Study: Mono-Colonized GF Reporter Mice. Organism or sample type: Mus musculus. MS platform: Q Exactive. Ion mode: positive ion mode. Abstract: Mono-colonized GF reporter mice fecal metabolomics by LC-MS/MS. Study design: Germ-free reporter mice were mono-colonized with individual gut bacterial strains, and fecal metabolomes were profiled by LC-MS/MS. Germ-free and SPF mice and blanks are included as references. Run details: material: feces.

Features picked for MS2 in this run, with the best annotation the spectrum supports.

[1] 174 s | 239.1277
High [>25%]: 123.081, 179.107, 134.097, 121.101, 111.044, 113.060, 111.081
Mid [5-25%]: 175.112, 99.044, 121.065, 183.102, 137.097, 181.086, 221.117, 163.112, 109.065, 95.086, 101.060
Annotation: Ion formula C13H19O4+; adduct and structure open. Estimated probability 0.97.
Peak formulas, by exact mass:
  m/z 95.086 C7H11+
  m/z 99.044 C5H7O2+
  m/z 101.060 C5H9O2+
  m/z 109.065 C7H9O+
  m/z 111.044 C6H7O2+
  m/z 111.081 C7H11O+
  m/z 113.060 C6H9O2+
  m/z 121.065 C8H9O+
  m/z 137.097 C9H13O+
  m/z 163.112 C11H15O+
  m/z 175.112 C12H15O+
  m/z 179.107 C11H15O2+
  m/z 181.086 C10H13O3+
  m/z 183.102 C10H15O3+
  m/z 221.117 C13H17O3+

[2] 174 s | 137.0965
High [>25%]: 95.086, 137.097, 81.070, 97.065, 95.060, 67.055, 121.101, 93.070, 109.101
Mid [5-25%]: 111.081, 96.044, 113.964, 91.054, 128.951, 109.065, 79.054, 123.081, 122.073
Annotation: Ion formula C9H13O+; adduct and structure open. Estimated probability 1.00.
Peak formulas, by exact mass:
  m/z 67.055 C5H7+
  m/z 79.054 C6H7+
  m/z 81.070 C6H9+
  m/z 91.054 C7H7+
  m/z 93.070 C7H9+
  m/z 95.086 C7H11+
  m/z 97.065 C6H9O+
  m/z 109.065 C7H9O+
  m/z 109.101 C8H13+
  m/z 111.081 C7H11O+
  m/z 122.073 C8H10O+•
  m/z 137.097 precursor

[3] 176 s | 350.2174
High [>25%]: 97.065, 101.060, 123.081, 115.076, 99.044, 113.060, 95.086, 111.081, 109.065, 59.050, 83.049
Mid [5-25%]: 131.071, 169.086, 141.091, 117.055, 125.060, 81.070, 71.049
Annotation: Ion C16H32NO7+, likely [M+NH4]+ of C16H28O7; structure open. Estimated probability 0.97.
Peak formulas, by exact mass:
  m/z 59.050 C3H7O+
  m/z 71.049 C4H7O+
  m/z 81.070 C6H9+
  m/z 83.049 C5H7O+
  m/z 95.086 C7H11+
  m/z 97.065 C6H9O+
  m/z 99.044 C5H7O2+
  m/z 101.060 C5H9O2+
  m/z 109.065 C7H9O+
  m/z 111.081 C7H11O+
  m/z 113.060 C6H9O2+
  m/z 115.076 C6H11O2+
  m/z 117.055 C5H9O3+
  m/z 125.060 C7H9O2+
  m/z 131.071 C6H11O3+
  m/z 141.091 C8H13O2+
  m/z 169.086 C9H13O3+

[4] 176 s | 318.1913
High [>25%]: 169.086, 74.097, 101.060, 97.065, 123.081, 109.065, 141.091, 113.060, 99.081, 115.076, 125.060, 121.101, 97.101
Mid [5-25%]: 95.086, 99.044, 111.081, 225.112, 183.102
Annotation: Ion formula C15H28NO6+; adduct and structure open. Estimated probability 0.94.
Peak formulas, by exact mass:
  m/z 95.086 C7H11+
  m/z 97.065 C6H9O+
  m/z 97.101 C7H13+
  m/z 99.044 C5H7O2+
  m/z 99.081 C6H11O+
  m/z 101.060 C5H9O2+
  m/z 109.065 C7H9O+
  m/z 111.081 C7H11O+
  m/z 113.060 C6H9O2+
  m/z 115.076 C6H11O2+
  m/z 125.060 C7H9O2+
  m/z 141.091 C8H13O2+
  m/z 169.086 C9H13O3+
  m/z 183.102 C10H15O3+
  m/z 225.112 C12H17O4+

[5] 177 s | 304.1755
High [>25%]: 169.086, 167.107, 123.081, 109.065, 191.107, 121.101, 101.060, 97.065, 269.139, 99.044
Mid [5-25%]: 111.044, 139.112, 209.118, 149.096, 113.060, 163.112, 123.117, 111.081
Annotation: Ion C14H26NO6+, likely [M+NH4]+ of C14H22O6; structure open. Estimated probability 0.99.
Peak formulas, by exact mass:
  m/z 97.065 C6H9O+
  m/z 99.044 C5H7O2+
  m/z 101.060 C5H9O2+
  m/z 109.065 C7H9O+
  m/z 111.044 C6H7O2+
  m/z 111.081 C7H11O+
  m/z 113.060 C6H9O2+
  m/z 123.117 C9H15+
  m/z 139.112 C9H15O+
  m/z 149.096 C10H13O+
  m/z 163.112 C11H15O+
  m/z 167.107 C10H15O2+
  m/z 169.086 C9H13O3+
  m/z 191.107 C12H15O2+
  m/z 209.118 C12H17O3+
  m/z 269.139 C14H21O5+

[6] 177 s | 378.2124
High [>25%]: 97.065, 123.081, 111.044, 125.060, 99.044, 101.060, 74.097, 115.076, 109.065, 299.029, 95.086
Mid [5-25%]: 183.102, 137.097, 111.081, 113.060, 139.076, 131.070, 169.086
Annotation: Ion formula C17H32NO8+; adduct and structure open. Estimated probability 0.93.
Peak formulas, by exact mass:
  m/z 95.086 C7H11+
  m/z 97.065 C6H9O+
  m/z 99.044 C5H7O2+
  m/z 101.060 C5H9O2+
  m/z 109.065 C7H9O+
  m/z 111.044 C6H7O2+
  m/z 111.081 C7H11O+
  m/z 113.060 C6H9O2+
  m/z 115.076 C6H11O2+
  m/z 125.060 C7H9O2+
  m/z 131.070 C6H11O3+
  m/z 137.097 C9H13O+
  m/z 139.076 C8H11O2+
  m/z 169.086 C9H13O3+
  m/z 183.102 C10H15O3+

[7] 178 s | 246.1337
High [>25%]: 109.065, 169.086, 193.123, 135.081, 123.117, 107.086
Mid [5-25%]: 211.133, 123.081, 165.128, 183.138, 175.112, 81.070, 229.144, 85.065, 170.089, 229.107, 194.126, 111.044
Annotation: Ion C11H20NO5+, likely [M+NH4]+ of C11H16O5; structure open. Estimated probability 0.97.
Peak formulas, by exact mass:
  m/z 81.070 C6H9+
  m/z 85.065 C5H9O+
  m/z 107.086 C8H11+
  m/z 109.065 C7H9O+
  m/z 111.044 C6H7O2+
  m/z 123.117 C9H15+
  m/z 135.081 C9H11O+
  m/z 169.086 C9H13O3+
  m/z 229.107 C11H17O5+

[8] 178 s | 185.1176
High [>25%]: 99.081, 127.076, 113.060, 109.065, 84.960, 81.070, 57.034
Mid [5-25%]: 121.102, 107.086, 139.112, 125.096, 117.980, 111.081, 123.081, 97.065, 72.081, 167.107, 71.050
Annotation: Ion C10H17O3+, likely [M+H]+ of C10H16O3; structure open. Estimated probability 0.77.
Peak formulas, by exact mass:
  m/z 57.034 C3H5O+
  m/z 71.050 C4H7O+
  m/z 81.070 C6H9+
  m/z 97.065 C6H9O+
  m/z 99.081 C6H11O+
  m/z 107.086 C8H11+
  m/z 109.065 C7H9O+
  m/z 111.081 C7H11O+
  m/z 113.060 C6H9O2+
  m/z 125.096 C8H13O+
  m/z 127.076 C7H11O2+
  m/z 139.112 C9H15O+
  m/z 167.107 C10H15O2+
